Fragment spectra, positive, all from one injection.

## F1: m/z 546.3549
TALL: 110.071 [C5H8N3+], 156.077 [C6H10N3O2+]
MEDIUM: 546.355 [C30H48N3O6+ (precursor)]
SHORT: 81.070, 86.096, 95.060, 95.086, 107.086, 109.101, 111.075, 119.086, 121.101, 145.102, 157.080, 159.117, 337.252, 412.284, 492.321 [C30H42N3O3+], 493.326, 510.334 [C30H44N3O4+], 528.344 [C30H46N3O5+], 529.347
Interpretation: Ion C30H48N3O6+, likely [M+H]+ of C30H47N3O6; structure open. Likely class: Steroids and steroid derivatives. Estimated probability 0.96. tR 3.5 min.
Ranked candidates for C30H47N3O6 [M+H]+: His-CA, CC(CCC(=O)NC(Cc1cnc[nH]1)C(=O)O)C1CCC2C3C(O)CC4CC(O)CCC4(C)C3CC(O)C12C, p=0.14; His-bMCA, CC(CCC(=O)NC(Cc1cnc[nH]1)C(=O)O)C1CCC2C3C(O)C(O)C4CC(O)CCC4(C)C3CCC12C (in silico), p=0.08; something else, p=0.78

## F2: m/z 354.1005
TALL: 189.055 [C11H9O3+], 274.143 [C16H20NO3+]
MEDIUM: 86.096 [C5H12N+], 112.076 [C6H10NO+], 116.071 [C5H10NO2+], 161.060 [C10H9O2+], 275.147, 354.100 [C16H20NO6S+ (precursor)]
SHORT: 62.060, 69.070 [C5H9+], 81.070, 84.081 [C5H10N+], 107.086, 123.044 [C7H7O2+], 143.081, 147.044 [C9H7O2+], 152.107 [C9H14NO+], 171.044 [C11H7O2+], 188.071 [C11H10NO2+], 190.058, 211.144, 269.011
Interpretation: Ion C16H20NO6S+, likely [M+H]+ of C16H19NO6S; structure open. Estimated probability 0.96. tR 3.5 min.
Ranked candidates for C16H19NO6S [M+H]+: O=C(C=CC=Cc1ccc(O)c(OS(=O)(=O)O)c1)N1CCCCC1 (in silico), p=0.08; O=C(C=CC=Cc1ccc(OS(=O)(=O)O)c(O)c1)N1CCCCC1 (in silico), p=0.07; something else, p=0.85

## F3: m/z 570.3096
TALL: 70.065 [C4H8N+], 161.132 [C12H17+], 255.210 [C19H27+], 412.321 [C27H42NO2+], 510.289 [C27H44NO6S+]
MEDIUM: 93.070 [C7H9+], 95.086 [C7H11+], 105.070 [C8H9+], 107.086 [C8H11+], 109.065 [C7H9O+], 121.065 [C8H9O+], 145.101 [C11H13+], 147.117 [C11H15+], 159.117 [C12H15+], 161.096 [C11H13O+], 165.091 [C10H13O2+], 353.178 [C19H29O4S+], 355.263 [C24H35O2+], 394.309 [C27H40NO+], 413.324, 430.331 [C27H44NO3+], 570.308 [C29H48NO8S+ (precursor)]
Interpretation: Ion C29H48NO8S+, likely [M+H]+ of C29H47NO8S; structure open. Likely class: Steroids and steroid derivatives. Estimated probability 0.91. tR 3.5 min.

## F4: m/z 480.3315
TALL: 90.055 [C3H8NO2+], 426.300 [C27H40NO3+]
MEDIUM: 81.070 [C6H9+], 95.085 [C7H11+], 107.086 [C8H11+], 109.101 [C8H13+], 121.101 [C9H13+], 126.022, 147.117 [C11H15+], 157.101 [C12H13+], 172.097 [C8H14NO3+], 199.149 [C15H19+], 209.133 [C16H17+], 213.164 [C16H21+], 227.179 [C17H23+], 269.081, 313.142, 319.242 [C24H31+], 337.252 [C24H33O+], 338.256, 427.304, 444.310 [C27H42NO4+]
Interpretation: [M+H]+ of C27H45NO6: Ala-CA, CC(NC(=O)CCC(C)C1CCC2C3C(O)CC4CC(O)CCC4(C)C3CC(O)C12C)C(=O)O, or an isomer much like it. Likely class: Steroids and steroid derivatives. Estimated probability 0.91. tR 3.5 min.
Ranked candidates for C27H45NO6 [M+H]+: Ala-CA, CC(NC(=O)CCC(C)C1CCC2C3C(O)CC4CC(O)CCC4(C)C3CC(O)C12C)C(=O)O, p=0.17; CC(CCC(=O)NCCC(=O)O)C1CCC2C3C(O)CC4CC(O)CCC4(C)C3CC(O)C12C, p=0.03; something else, p=0.80

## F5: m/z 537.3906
TALL: 84.081 [C5H10N+], 129.102 [C6H13N2O+], 130.086 [C6H12NO2+], 537.391 [C30H53N2O6+ (precursor)]
MEDIUM: 95.085 [C7H11+], 107.086 [C8H11+], 121.101 [C9H13+], 128.071 [C6H10NO2+], 133.101 [C10H13+], 145.101 [C11H13+], 147.113 [C6H15N2O2+], 148.061, 209.132 [C16H17+], 227.143 [C16H19O+], 319.242, 337.252, 403.208, 421.220, 422.223, 483.359 [C30H47N2O3+], 501.368 [C30H49N2O4+], 519.380 [C30H51N2O5+]
Interpretation: C30H52N2O6, [M+H]+: Lys-CA or an isomer (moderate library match). CC12CCC(O)CC1CC(O)C1C2CC(O)C2(C)C(C(C)CCC(=O)NC(CCCCN)C(=O)O)CCC12. tR 3.5 min.

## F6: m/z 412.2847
TALL: 76.039 [C2H6NO2+], 81.070 [C6H9+], 159.117 [C12H15+], 161.132 [C12H17+], 199.149 [C15H19+], 337.252 [C24H33O+]
MEDIUM: 93.070 [C7H9+], 95.086 [C7H11+], 105.070 [C8H9+], 107.086 [C8H11+], 121.101 [C9H13+], 131.086 [C10H11+], 133.101 [C10H13+], 145.101 [C11H13+], 147.117 [C11H15+], 157.101 [C12H13+], 158.081 [C7H12NO3+], 185.133 [C14H17+], 209.132 [C16H17+], 213.164 [C16H21+], 319.242 [C24H31+], 412.285 [C26H38NO3+ (precursor)]
Interpretation: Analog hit: Glycoursodeoxycholic acid | CC(CCC(=O)NCC(=O)O)C1CCC2C3C(O)CC4CC(O)CCC4(C)C3CCC12C | [M+H-2H2O]+ | delta -2.0157 | -H2. That gives C26H38NO3+. The link is tentative. tR 3.5 min.

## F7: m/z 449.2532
TALL: 185.096 [C13H13O+], 237.127 [C17H17O+]
MEDIUM: 79.054 [C6H7+], 145.101 [C11H13+], 167.086 [C13H11+], 171.080 [C12H11O+], 173.096 [C12H13O+], 186.100, 195.117 [C15H15+], 197.096 [C14H13O+], 209.133 [C16H17+], 211.112 [C15H15O+], 251.143, 255.137 [C17H19O2+], 261.127, 279.138, 293.211 [C18H29O3+], 355.263
SHORT: 157.101 [C12H13+], 169.101 [C13H13+], 235.112 [C17H15O+], 238.131
Interpretation: Ion C25H37O7+, likely [M+H]+ of C25H36O7; structure open. Estimated probability 0.98. tR 3.5 min.
Ranked candidates for C25H36O7 [M+H]+: CCC(C)(C)C(=O)OC1CC(C(=O)O)C=C2C=CC(C)C(CCC3CC(O)CC(=O)O3)C21, p=0.45; CCC(C)(C)C(=O)OC1CC(CO)=CC2=CC(=O)C(C)C(CCC3CC(O)CC(=O)O3)C21 (in silico), p=0.04; something else, p=0.51

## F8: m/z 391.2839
TALL: 355.263 [C24H35O2+]
MEDIUM: 95.085, 107.085 [C8H11+], 119.086 [C9H11+], 121.101 [C9H13+], 133.101 [C10H13+], 145.101 [C11H13+], 147.117 [C11H15+], 149.023, 159.117 [C12H15+], 161.132 [C12H17+], 173.133 [C13H17+], 213.164 [C16H21+], 261.185 [C17H25O2+], 319.242 [C24H31+], 337.252 [C24H33O+], 338.256, 356.266, 373.273 [C24H37O3+]
SHORT: 81.070, 105.070 [C8H9+], 109.101 [C8H13+]
Interpretation: cholic acid, C24H40O5, [M+H-H2O]+, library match (level 2). SMILES C1CC(O)CC2CC(O)C3C(CC(O)C4(C)C(C(C)CCC(=O)O)CCC34)C12C Could also be 3a,4b,7a-trihydroxy-5b-cholanoic acid (CC(CCC(=O)O)C1CCC2C3C(O)CC4C(O)C(O)CCC4(C)C3CCC12C). Compound class: Steroids and steroid derivatives. tR 3.5 min.

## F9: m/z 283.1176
TALL: 191.107 [C12H15O2+], 205.086 [C12H13O3+], 219.101 [C13H15O3+], 237.112 [C13H17O4+], 247.096 [C14H15O4+], 265.107 [C14H17O5+]
MEDIUM: 95.086 [C7H11+], 137.096 [C9H13O+], 145.101 [C11H13+], 151.112 [C10H15O+], 165.055 [C9H9O3+], 173.096 [C12H13O+], 177.055 [C10H9O3+], 177.091 [C11H13O2+], 179.070 [C10H11O3+], 201.091 [C13H13O2+], 220.105, 223.096 [C12H15O4+], 229.086 [C14H13O3+], 238.115, 248.100, 283.118 [C14H19O6+ (precursor)]
Interpretation: Ion C14H19O6+, likely [M+H]+ of C14H18O6; structure open. Estimated probability 0.95. tR 3.6 min.

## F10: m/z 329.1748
TALL: 329.174 [C20H25O4+ (precursor)]
MEDIUM: 145.101 [C11H13+], 147.044 [C9H7O2+], 147.081 [C10H11O+], 161.059 [C10H9O2+], 293.153 [C20H21O2+]
SHORT: 67.054 [C5H7+], 81.070 [C6H9+], 86.096, 91.054 [C7H7+], 93.070 [C7H9+], 95.085 [C7H11+], 119.086 [C9H11+], 123.044 [C7H7O2+], 129.070 [C10H9+], 131.086 [C10H11+], 133.101 [C10H13+], 135.081 [C9H11O+], 137.060 [C8H9O2+], 173.096 [C12H13O+], 249.127 [C18H17O+], 311.164 [C20H23O3+]
Interpretation: The ion is best explained as C20H25O4+. tR 3.6 min.

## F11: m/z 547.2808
TALL: 274.143 [C16H20NO3+]
MEDIUM: 189.055 [C11H9O3+], 275.147
SHORT: 86.096 [C5H12N+], 112.076, 123.044 [C7H7O2+], 147.044, 152.107, 161.060, 171.044, 190.058
Interpretation: The ion is C32H39N2O6+. Estimated probability 0.90. tR 3.7 min.

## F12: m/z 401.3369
TALL: 72.081 [C4H10N+], 401.337 [C22H45N2O4+ (precursor)]
MEDIUM: 67.055 [C5H7+], 73.065 [C4H9O+], 81.070 [C6H9+], 95.085 [C7H11+], 109.101 [C8H13+], 121.101 [C9H13+], 133.101 [C10H13+], 135.117 [C10H15+], 200.107, 260.128, 348.289 [C22H38NO2+], 365.316 [C22H41N2O2+], 366.299 [C22H40NO3+], 383.327 [C22H43N2O3+]
SHORT: 69.070 [C5H9+], 85.028 [C4H5O2+], 98.060 [C5H8NO+], 107.086 [C8H11+], 256.097, 367.303
Interpretation: Ion C22H45N2O4+, likely [M+H]+ of C22H44N2O4; structure open. Estimated probability 0.92. tR 3.7 min.

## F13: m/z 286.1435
TALL: 98.060 [C5H8NO+], 169.065 [C12H9O+], 215.070 [C13H11O3+]
MEDIUM: 55.055 [C4H7+], 72.081 [C4H10N+], 131.049 [C9H7O+], 141.070 [C11H9+], 149.060 [C9H9O2+], 150.091 [C9H12NO+], 173.060 [C11H9O2+], 187.076 [C12H11O2+], 197.060 [C13H9O2+], 216.073, 286.143 [C17H20NO3+ (precursor)]
SHORT: 70.065 [C4H8N+], 81.034 [C5H5O+], 81.070 [C6H9+], 93.070 [C7H9+], 99.063, 121.101 [C9H13+], 124.076 [C7H10NO+], 170.068
Interpretation: Ion C17H20NO3+, likely [M+H]+ of C17H19NO3; structure open. Estimated probability 0.97. tR 3.7 min.
Ranked candidates for C17H19NO3 [M+H]+: O=C(C=CC=CC=Cc1ccc(O)c(O)c1)N1CCCC1 (in silico), p=0.17; something else, p=0.83

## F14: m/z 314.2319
TALL: 85.028 [C4H5O2+]
MEDIUM: 255.159 [C14H23O4+], 314.232 [C17H32NO4+ (precursor)]
SHORT: 60.081 [C3H10N+], 69.070 [C5H9+], 73.029, 81.070, 86.032, 86.096 [C5H12N+], 95.085, 132.102, 135.117, 144.102, 153.127 [C10H17O+], 157.049 [C7H9O4+], 171.138, 212.201, 227.118, 255.113, 256.163, 269.128
Interpretation: Fragments are those of a acylcarnitine. Mass fits CAR 10:1, C17H31NO4, as [M+H]+. The chain is known only by its carbons and double bonds. tR 3.7 min.

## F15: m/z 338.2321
TALL: 85.028 [C4H5O2+]
MEDIUM: 149.133 [C11H17+], 207.113, 279.159 [C16H23O4+], 338.232 [C19H32NO4+ (precursor)]
SHORT: 60.081 [C3H10N+], 62.060, 67.054, 79.054 [C6H7+], 81.070 [C6H9+], 86.032, 93.070 [C7H9+], 95.085, 107.086 [C8H11+], 109.101 [C8H13+], 121.101, 131.086, 135.117, 144.102, 177.127 [C12H17O+], 179.118, 280.162
Interpretation: [M+H]+ of CAR 12:3, C19H31NO4 (rule-based lipid annotation). tR 3.7 min.

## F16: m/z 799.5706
TALL: 355.263 [C24H35O2+]
MEDIUM: 356.266, 373.273 [C24H37O3+]
SHORT: 81.070, 95.085, 105.070, 107.085 [C8H11+], 119.086, 121.101, 133.101, 145.101 [C11H13+], 147.117, 159.117 [C12H15+], 161.132, 199.148, 213.164 [C16H21+], 227.179, 241.195 [C18H25+], 245.153 [C16H21O2+], 319.242 [C24H31+], 337.252 [C24H33O+], 374.277
Interpretation: The ion is C48H79O9+. Another ion of the same compound would help confirm this. Estimated probability 0.95. tR 3.8 min.

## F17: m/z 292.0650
TALL: 158.976 [C7H5Cl2+]
MEDIUM: 91.054 [C7H7+], 129.070 [C10H9+], 160.973, 275.039 [C16H13Cl2+], 277.036
SHORT: 130.073, 159.980, 276.042
Interpretation: The ion is C16H16Cl2N+. Likely class: Tetralins. Estimated probability 0.99. tR 3.8 min.

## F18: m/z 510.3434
TALL: 120.066 [C4H10NO3+], 337.252
MEDIUM: 74.060, 81.070, 95.085 [C7H11+], 102.055 [C4H8NO2+], 159.117 [C12H15+], 199.148 [C15H19+], 209.133 [C16H17+], 213.164 [C16H21+], 227.143 [C16H19O+], 227.179 [C17H23+], 319.242, 338.256, 412.284, 456.311 [C28H42NO4+]
SHORT: 107.086 [C8H11+], 109.101, 145.101 [C11H13+], 202.108 [C9H16NO4+], 430.295, 457.314
Interpretation: Tentative: Thr-CA (C28H47NO7, [M+H]+), OC1CC2CC(O)CCC2(C)C2CC(O)C3(C)C(C(C)CCC(=O)NC(C(=O)O)C(C)O)CCC3C12, or a close isomer. Could also be Thr-bMCA (CC(O)C(NC(=O)CCC(C)C1CCC2C3C(O)C(O)C4CC(O)CCC4(C)C3CCC12C)C(=O)O). tR 3.9 min.

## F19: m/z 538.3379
TALL: 148.061 [C5H10NO4+], 337.252
MEDIUM: 81.070 [C6H9+], 85.028, 95.085 [C7H11+], 102.055 [C4H8NO2+], 107.085 [C8H11+], 109.101 [C8H13+], 119.085 [C9H11+], 121.101 [C9H13+], 125.096, 130.050 [C5H8NO3+], 133.101 [C10H13+], 145.101 [C11H13+], 159.117 [C12H15+], 162.112, 199.148 [C15H19+], 209.132 [C16H17+], 213.164 [C16H21+], 319.242, 338.255, 484.304 [C26H44O8+•]
Interpretation: Level 3: C29H47NO8 | [M+H]+ | Glu-CA or isomer | CC(CCC(=O)NC(CCC(=O)O)C(=O)O)C1CCC2C3C(O)CC4CC(O)CCC4(C)C3CC(O)C12C Could also be Glu-aMCA (CC(CCC(=O)NC(CCC(=O)O)C(=O)O)C1CCC2C3C(O)C(O)C4CC(O)CCC4(C)C3CCC12C). tR 3.9 min.

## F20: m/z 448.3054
TALL: 76.039 [C2H6NO2+], 158.081 [C7H12NO3+], 337.252 [C24H33O+], 412.284 [C26H38NO3+]
MEDIUM: 81.070 [C6H9+], 95.085 [C7H11+], 107.086 [C8H11+], 133.101 [C10H13+], 135.117 [C10H15+], 147.117 [C11H15+], 159.117 [C12H15+], 161.132 [C12H17+], 199.148 [C15H19+], 201.164 [C15H21+], 209.133 [C16H17+], 213.164 [C16H21+], 227.143 [C16H19O+], 319.242 [C24H31+], 321.258 [C24H33+], 339.268 [C24H35O+], 413.287, 414.300
Interpretation: The ion is C26H42NO5+. Likely class: Steroids and steroid derivatives. Estimated probability 1.00. tR 3.9 min.

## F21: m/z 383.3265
TALL: 72.081 [C4H10N+], 365.316 [C22H41N2O2+]
MEDIUM: 70.065 [C4H8N+], 348.289 [C22H38NO2+], 349.293, 366.319
SHORT: 55.055, 67.055 [C5H7+], 73.065, 81.070 [C6H9+], 85.028 [C4H5O2+], 93.070 [C7H9+], 95.085 [C7H11+], 98.060, 105.070, 107.086 [C8H11+], 109.101 [C8H13+], 119.086, 121.101 [C9H13+], 133.101 [C10H13+], 135.117, 330.279
Interpretation: Ion C22H43N2O3+, likely [M+H]+ of C22H42N2O3; structure open. Estimated probability 0.96. tR 3.9 min.

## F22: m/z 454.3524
TALL: 95.085 [C7H11+], 145.101 [C11H13+], 157.101 [C12H13+], 169.101 [C13H13+], 173.133 [C13H17+], 199.148 [C15H19+], 213.164 [C16H21+], 231.174 [C16H23O+], 251.179, 365.284 [C26H37O+], 383.294 [C26H39O2+], 401.305 [C26H41O3+]
MEDIUM: 81.070 [C6H9+], 93.070 [C7H9+], 107.086 [C8H11+], 131.086 [C10H11+], 143.086 [C11H11+], 171.117 [C13H15+], 197.133 [C15H17+], 223.148 [C17H19+], 232.177, 239.179 [C18H23+]
Interpretation: Ion C26H48NO5+, likely [M+NH4]+ of C26H44O5; structure open. Likely class: Steroids and steroid derivatives. Estimated probability 0.84. tR 3.9 min.

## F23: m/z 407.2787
TALL: 353.247 [C24H33O2+], 355.263, 371.258 [C24H35O3+]
MEDIUM: 95.085 [C7H11+], 145.101 [C11H13+], 159.117 [C12H15+], 245.153 [C16H21O2+], 271.169, 335.237 [C24H31O+], 337.252, 354.251, 372.261, 373.274
SHORT: 81.070 [C6H9+], 105.070 [C8H9+], 107.085 [C8H11+], 157.101 [C12H13+], 197.133 [C15H17+], 199.148 [C15H19+], 211.148 [C16H19+], 213.164 [C16H21+], 225.164
Interpretation: The ion is C24H39O5+. Likely class: Steroids and steroid derivatives. Estimated probability 1.00. tR 4.0 min.

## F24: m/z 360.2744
TALL: 85.028 [C4H5O2+], 360.274 [C19H38NO5+ (precursor)]
MEDIUM: 60.081 [C3H10N+]
SHORT: 81.070, 83.086, 86.032, 103.039 [C4H7O3+], 144.102, 145.050 [C6H9O4+], 163.148, 181.159, 283.190
Interpretation: CAR 12:0;O, C19H37NO5, [M+H]+; acylcarnitine by its class-specific fragments. tR 4.0 min.

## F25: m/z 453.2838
TALL: 157.101 [C12H13+], 171.117 [C13H15+], 189.128 [C13H17O+], 197.133 [C15H17+], 199.148 [C15H19+], 213.164 [C16H21+], 223.148 [C17H19+], 231.174 [C16H23O+]
MEDIUM: 81.070 [C6H9+], 131.086 [C10H11+], 143.086 [C11H11+], 145.101 [C11H13+], 159.117 [C12H15+], 169.101 [C13H13+], 173.133 [C13H17+], 183.117 [C14H15+], 185.133 [C14H17+], 215.143 [C15H19O+], 247.148 [C19H19+], 265.159, 283.169, 453.283 [C25H41O7+ (precursor)]
Interpretation: Ion C25H41O7+, likely [M+H]+ of C25H40O7; structure open. Estimated probability 0.97. tR 4.0 min.
Ranked candidates for C25H40O7 [M+H]+: CCC(C)(C)C(=O)OC1CC(CO)C=C2C=CC(C)C(CCC(O)CC(O)CC(=O)O)C21, p=0.20; CCC(C)(C)C(=O)OC1CC(C)C(O)C2=CC(O)C(C)C(CCC3CC(O)CC(=O)O3)C21, p=0.09; something else, p=0.71

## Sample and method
Organism or sample type: Homo sapiens
Acquired on: Q Exactive
Study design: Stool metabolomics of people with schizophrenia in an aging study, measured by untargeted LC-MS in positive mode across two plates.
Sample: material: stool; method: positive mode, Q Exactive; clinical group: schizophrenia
Title: Schizophrenia and aging study
Accession: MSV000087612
